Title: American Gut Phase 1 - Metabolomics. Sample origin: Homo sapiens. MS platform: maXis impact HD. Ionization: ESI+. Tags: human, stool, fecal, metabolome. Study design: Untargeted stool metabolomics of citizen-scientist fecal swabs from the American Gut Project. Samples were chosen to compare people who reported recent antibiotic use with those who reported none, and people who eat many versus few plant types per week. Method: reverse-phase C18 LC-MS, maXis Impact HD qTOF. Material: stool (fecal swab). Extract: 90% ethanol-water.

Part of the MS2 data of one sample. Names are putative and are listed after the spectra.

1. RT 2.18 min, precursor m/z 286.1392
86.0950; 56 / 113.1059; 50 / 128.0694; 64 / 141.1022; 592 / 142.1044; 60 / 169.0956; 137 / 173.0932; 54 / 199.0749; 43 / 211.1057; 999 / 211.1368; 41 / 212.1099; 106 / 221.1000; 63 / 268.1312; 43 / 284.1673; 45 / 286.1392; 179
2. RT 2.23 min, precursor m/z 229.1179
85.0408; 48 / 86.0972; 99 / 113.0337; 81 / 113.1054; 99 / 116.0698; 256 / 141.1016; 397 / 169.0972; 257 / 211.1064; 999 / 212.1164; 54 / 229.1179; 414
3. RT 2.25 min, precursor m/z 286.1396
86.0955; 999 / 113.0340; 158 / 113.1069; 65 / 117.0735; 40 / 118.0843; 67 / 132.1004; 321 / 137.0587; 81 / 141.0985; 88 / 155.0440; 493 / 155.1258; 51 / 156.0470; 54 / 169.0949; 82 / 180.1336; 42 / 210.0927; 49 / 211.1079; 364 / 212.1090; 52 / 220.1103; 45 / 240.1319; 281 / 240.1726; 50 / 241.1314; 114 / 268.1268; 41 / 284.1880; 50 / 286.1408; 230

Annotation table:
1 (286.1392): C12H20N3O5+; most likely C12H19N3O5 as [M+H]+. No structure assigned. Likely class: Carboxylic acids and derivatives.
Possible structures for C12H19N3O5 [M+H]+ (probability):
  CC(C)CC1NC(=O)C(CC(=O)NCC(=O)O)NC1=O (in silico) (20%)
  other (80%)
Peaks:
  86.0950: C5H12N+
  113.1059: C6H13N2+ (loss of C6H7NO5)
  128.0694: C6H10NO2+ (loss of C6H10N2O3)
  141.1022: C7H13N2O+ (loss of C5H7NO4)
  169.0956: C8H13N2O2+ (loss of C4H7NO3)
  211.1057: C10H15N2O3+ (loss of C2H5NO2)
  286.1392: precursor
2 (229.1179): C10H17N2O4+; most likely C10H16N2O4 as [M+H]+. No structure assigned. Likely class: Carboxylic acids and derivatives.
Possible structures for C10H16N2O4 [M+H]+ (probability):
  CC(C)CC1NC(=O)C(CC(=O)O)NC1=O (21%)
  2-(5-butan-2-yl-3,6-dioxopiperazin-2-yl)acetic acid, CCC(C)C1NC(=O)C(CC(=O)O)NC1=O (in silico) (4%)
  other (75%)
Peaks:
  113.0337: C4H5N2O2+ (loss of C6H12O2)
  113.1054: C6H13N2+ (loss of C4H4O4)
  116.0698: C5H10NO2+ (loss of C5H7NO2)
  141.1016: C7H13N2O+ (loss of C3H4O3)
  169.0972: C8H13N2O2+ (loss of C2H4O2)
  211.1064: C10H15N2O3+ (loss of H2O)
  229.1179: precursor
3 (286.1396): Tentative composition C12H20N3O5+.
Peaks:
  86.0955: C5H12N+
  113.0340: C4H5N2O2+ (loss of C8H15NO3)
  113.1069: C6H13N2+ (loss of C6H7NO5)
  118.0843: C5H12NO2+ (loss of C7H8N2O3)
  132.1004: C6H14NO2+ (loss of C6H6N2O3)
  137.0587: C8H9O2+ (loss of C4H11N3O3)
  155.0440: C6H7N2O3+ (loss of C6H13NO2)
  169.0949: C8H13N2O2+ (loss of C4H7NO3)
  211.1079: C10H15N2O3+ (loss of C2H5NO2)
  240.1319: C11H18N3O3+ (loss of CH2O2)
  268.1268: C12H18N3O4+ (loss of H2O)
  286.1408: precursor
